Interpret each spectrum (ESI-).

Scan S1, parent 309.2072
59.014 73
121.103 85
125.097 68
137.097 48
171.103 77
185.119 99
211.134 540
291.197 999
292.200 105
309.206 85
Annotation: Composition C18H29O4-; not identified further. Class: Fatty Acyls. Collision energy 27.5.
Peaks: 59.014 = C2H3O2-; 121.103 = C9H13-; 125.097 = C8H13O-; 137.097 = C9H13O-; 171.103 = C9H15O3-; 185.119 = C10H17O3-; 211.134 = C12H19O3- loss of C6H10O; 291.197 = C18H27O3- loss of H2O; 309.206 = C18H29O4- precursor

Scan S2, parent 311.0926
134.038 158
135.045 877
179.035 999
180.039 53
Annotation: Composition C18H15O5-; not identified further. Class: Cinnamic acids and derivatives. Collision energy 27.5.
Peaks: 134.038 = C8H6O2-•; 135.045 = C8H7O2-; 179.035 = C9H7O4-

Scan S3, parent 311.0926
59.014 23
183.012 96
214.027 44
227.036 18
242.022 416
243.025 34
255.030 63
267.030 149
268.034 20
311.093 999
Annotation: Composition C18H15O5-; not identified further. Collision energy 27.5.
Peaks: 59.014 = C2H3O2-; 227.036 = C13H7O4- loss of C5H8O; 311.093 = C18H15O5- precursor

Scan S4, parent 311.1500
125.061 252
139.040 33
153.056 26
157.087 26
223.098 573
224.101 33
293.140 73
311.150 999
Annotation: Likely formula C16H24O6 ([M-H]-, ion C16H23O6-). Collision energy 27.5.
Peaks: 125.061 = C7H9O2-; 139.040 = C7H7O3-; 153.056 = C8H9O3-; 157.087 = C8H13O3-; 223.098 = C12H15O4- loss of C4H8O2; 293.140 = C16H21O5- loss of H2O; 311.150 = C16H23O6- precursor

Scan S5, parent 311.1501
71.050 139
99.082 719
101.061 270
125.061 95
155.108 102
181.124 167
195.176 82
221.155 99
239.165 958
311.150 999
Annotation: Likely formula C16H24O6 ([M-H]-, ion C16H23O6-). Collision energy 27.5.
Peaks: 71.050 = C4H7O-; 99.082 = C6H11O-; 101.061 = C5H9O2-; 125.061 = C7H9O2-; 155.108 = C9H15O2-; 181.124 = C11H17O2-; 195.176 = C13H23O-; 221.155 = C14H21O2- loss of C2H2O4; 239.165 = C14H23O3- loss of C2O3; 311.150 = C16H23O6- precursor

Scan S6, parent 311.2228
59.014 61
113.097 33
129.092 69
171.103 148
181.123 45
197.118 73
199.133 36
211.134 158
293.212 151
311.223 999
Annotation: Likely formula C18H32O4 ([M-H]-, ion C18H31O4-). Collision energy 27.5.
Peaks: 59.014 = C2H3O2-; 113.097 = C7H13O-; 129.092 = C7H13O2-; 171.103 = C9H15O3-; 181.123 = C11H17O2-; 197.118 = C11H17O3-; 199.133 = C11H19O3-; 211.134 = C12H19O3-; 293.212 = C18H29O3- loss of H2O; 311.223 = C18H31O4- precursor
Structure candidates for C18H32O4 [M-H]-, most likely first: 16% CCCCCC1OC1CC1OC1CCCCCCCC(=O)O; 84% something else

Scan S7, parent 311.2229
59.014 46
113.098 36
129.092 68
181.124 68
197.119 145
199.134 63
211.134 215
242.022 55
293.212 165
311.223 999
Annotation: Likely formula C18H32O4 ([M-H]-, ion C18H31O4-). Collision energy 27.5.
Peaks: 59.014 = C2H3O2-; 113.098 = C7H13O-; 129.092 = C7H13O2-; 181.124 = C11H17O2-; 197.119 = C11H17O3-; 199.134 = C11H19O3-; 211.134 = C12H19O3-; 293.212 = C18H29O3- loss of H2O; 311.223 = C18H31O4- precursor
Structure candidates for C18H32O4 [M-H]-, most likely first: 16% CCCCCC1OC1CC1OC1CCCCCCCC(=O)O; 84% something else

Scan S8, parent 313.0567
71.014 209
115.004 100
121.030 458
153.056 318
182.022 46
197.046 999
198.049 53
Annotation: Likely formula C13H14O9 ([M-H]-, ion C13H13O9-). Class: Benzene and substituted derivatives. Collision energy 27.5.
Peaks: 71.014 = C3H3O2-; 115.004 = C4H3O4-; 121.030 = C7H5O2-; 153.056 = C8H9O3-; 197.046 = C9H9O5-
Structure candidates for C13H14O9 [M-H]-, most likely first: 22% COc1cc(C(=O)OC(CC(=O)O)C(=O)O)cc(OC)c1O (in silico); 78% something else

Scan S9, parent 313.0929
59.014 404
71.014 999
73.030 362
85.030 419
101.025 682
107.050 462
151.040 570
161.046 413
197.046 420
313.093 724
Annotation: Composition C14H17O8-; not identified further. Class: Organooxygen compounds. Collision energy 27.5.
Peaks: 59.014 = C2H3O2-; 71.014 = C3H3O2-; 73.030 = C3H5O2-; 85.030 = C4H5O2-; 101.025 = C4H5O3-; 107.050 = C7H7O-; 151.040 = C8H7O3-; 161.046 = C6H9O5-; 197.046 = C9H9O5-; 313.093 = C14H17O8- precursor

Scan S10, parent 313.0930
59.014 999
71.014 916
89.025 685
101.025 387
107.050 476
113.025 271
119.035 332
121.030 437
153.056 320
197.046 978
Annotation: Likely formula C14H18O8 ([M-H]-, ion C14H17O8-). Class: Organooxygen compounds. Collision energy 27.5.
Peaks: 59.014 = C2H3O2-; 71.014 = C3H3O2-; 89.025 = C3H5O3-; 101.025 = C4H5O3-; 107.050 = C7H7O-; 113.025 = C5H5O3-; 119.035 = C4H7O4-; 121.030 = C7H5O2-; 153.056 = C8H9O3-; 197.046 = C9H9O5-
Structure candidates for C14H18O8 [M-H]-, most likely first: 18% Mandelic acid O-Glucopyranoside, O=C(O)C(OC1OC(CO)C(O)C(O)C1O)c1ccccc1; 3% O=C(O)c1ccccc1COC1OC(CO)C(O)C(O)C1O; 79% something else

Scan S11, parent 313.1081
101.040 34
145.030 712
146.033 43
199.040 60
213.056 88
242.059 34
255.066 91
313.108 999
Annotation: Likely formula C18H18O5 ([M-H]-, ion C18H17O5-). Collision energy 27.5.
Peaks: 101.040 = C8H5-; 145.030 = C9H5O2-; 199.040 = C12H7O3-; 213.056 = C13H9O3-; 255.066 = C15H11O4- loss of C3H6O; 313.108 = C18H17O5- precursor

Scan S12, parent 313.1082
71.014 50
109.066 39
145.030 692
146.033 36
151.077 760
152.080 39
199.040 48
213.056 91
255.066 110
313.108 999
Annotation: Likely formula C18H18O5 ([M-H]-, ion C18H17O5-). Collision energy 27.5.
Peaks: 71.014 = C3H3O2-; 109.066 = C7H9O-; 145.030 = C9H5O2-; 151.077 = C9H11O2-; 199.040 = C12H7O3-; 213.056 = C13H9O3-; 255.066 = C15H11O4- loss of C3H6O; 313.108 = C18H17O5- precursor

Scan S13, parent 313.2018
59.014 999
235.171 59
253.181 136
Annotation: Composition C17H29O5-; not identified further. Collision energy 27.5.
Peaks: 59.014 = C2H3O2-; 235.171 = C15H23O2- loss of C2H6O3; 253.181 = C15H25O3- loss of C2H4O2

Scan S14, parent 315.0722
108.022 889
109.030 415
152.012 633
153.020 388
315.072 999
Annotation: Likely formula C13H16O9 ([M-H]-, ion C13H15O9-). Collision energy 27.5.
Peaks: 108.022 = C6H4O2-•; 109.030 = C6H5O2-; 152.012 = C7H4O4-•; 153.020 = C7H5O4-; 315.072 = C13H15O9- precursor
Structure candidates for C13H16O9 [M-H]-, most likely first: 15% gentisic acid 5-O-beta-glucoside, O=C(O)c1cc(OC2OC(CO)C(O)C(O)C2O)ccc1O; 4% Protocatechuic acid 4-O-beta-glucoside, O=C(O)c1ccc(OC2OC(CO)C(O)C(O)C2O)c(O)c1; 3% 2,3-dihydroxybenzoic acid 3-O-glucoside, O=C(O)c1cccc(OC2OC(CO)C(O)C(O)C2O)c1O; 3% 2,5-dihydroxybenzoic acid 2-O-glucoside, O=C(O)c1cc(O)ccc1OC1OC(CO)C(O)C(O)C1O; 75% something else

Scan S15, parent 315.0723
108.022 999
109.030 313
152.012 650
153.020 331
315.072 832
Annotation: Likely formula C13H16O9 ([M-H]-, ion C13H15O9-). Class: Organooxygen compounds. Collision energy 27.5.
Peaks: 108.022 = C6H4O2-•; 109.030 = C6H5O2-; 152.012 = C7H4O4-•; 153.020 = C7H5O4-; 315.072 = C13H15O9- precursor
Structure candidates for C13H16O9 [M-H]-, most likely first: 15% gentisic acid 5-O-beta-glucoside, O=C(O)c1cc(OC2OC(CO)C(O)C(O)C2O)ccc1O; 4% Protocatechuic acid 4-O-beta-glucoside, O=C(O)c1ccc(OC2OC(CO)C(O)C(O)C2O)c(O)c1; 3% 2,3-dihydroxybenzoic acid 3-O-glucoside, O=C(O)c1cccc(OC2OC(CO)C(O)C(O)C2O)c1O; 3% 2,5-dihydroxybenzoic acid 2-O-glucoside, O=C(O)c1cc(O)ccc1OC1OC(CO)C(O)C(O)C1O; 75% something else

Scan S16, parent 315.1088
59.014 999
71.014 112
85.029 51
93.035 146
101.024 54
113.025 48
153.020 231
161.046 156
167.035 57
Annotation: Level 3: C12H16O6 | [M+CH3COO]- | phenylglucoside or isomer | OCC1OC(Oc2ccccc2)C(O)C(O)C1O. Collision energy 27.5.
Peaks: 59.014 = C2H3O2-; 71.014 = C3H3O2-; 85.029 = C4H5O2-; 93.035 = C6H5O-; 101.024 = C4H5O3-; 113.025 = C5H5O3-; 161.046 = C6H9O5-

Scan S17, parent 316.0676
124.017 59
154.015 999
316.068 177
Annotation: Likely formula C12H15NO9 ([M-H]-, ion C12H14NO9-). Class: Organooxygen compounds. Collision energy 27.5.
Peaks: 154.015 = C6H4NO4-; 316.068 = C12H14NO9- precursor
Structure candidates for C12H15NO9 [M-H]-, most likely first: 7% O=[N+]([O-])c1ccc(O)c(OC2OC(CO)C(O)C(O)C2O)c1 (in silico); 6% O=[N+]([O-])c1ccc(OC2OC(CO)C(O)C(O)C2O)c(O)c1 (in silico); 87% something else

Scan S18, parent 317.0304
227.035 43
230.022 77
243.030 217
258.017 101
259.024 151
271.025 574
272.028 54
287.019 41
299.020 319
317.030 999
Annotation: Composition C15H9O8-; not identified further. Class: Anthracenes. Collision energy 27.5.
Peaks: 227.035 = C13H7O4- loss of C2H2O4; 243.030 = C13H7O5- loss of C2H2O3; 259.024 = C13H7O6- loss of C2H2O2; 317.030 = C15H9O8- precursor

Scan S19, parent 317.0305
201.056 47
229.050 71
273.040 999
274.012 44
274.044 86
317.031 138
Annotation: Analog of Citromycetin (Cc1cc(=O)c2c(o1)-c1c(cc(O)c(O)c1C(=O)O)OC2); mass difference +27.9949, +CO. That gives C15H10O8 ([M-H]-). The formula is firmer than the structure. Collision energy 27.5.
Peaks: 201.056 = C12H9O3-; 229.050 = C13H9O4- loss of C2O4; 273.040 = C14H9O6- loss of CO2; 317.031 = C15H9O8- precursor

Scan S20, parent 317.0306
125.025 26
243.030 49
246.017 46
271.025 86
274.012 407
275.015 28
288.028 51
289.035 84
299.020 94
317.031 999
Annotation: Composition C15H9O8-; not identified further. Collision energy 27.5.
Peaks: 243.030 = C13H7O5- loss of C2H2O3; 288.028 = C14H8O7-•; 289.035 = C14H9O7- loss of CO; 317.031 = C15H9O8- precursor

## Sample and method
Organism listed for the study: Hypericum longistylum
Acquired on: Q Exactive
Dataset: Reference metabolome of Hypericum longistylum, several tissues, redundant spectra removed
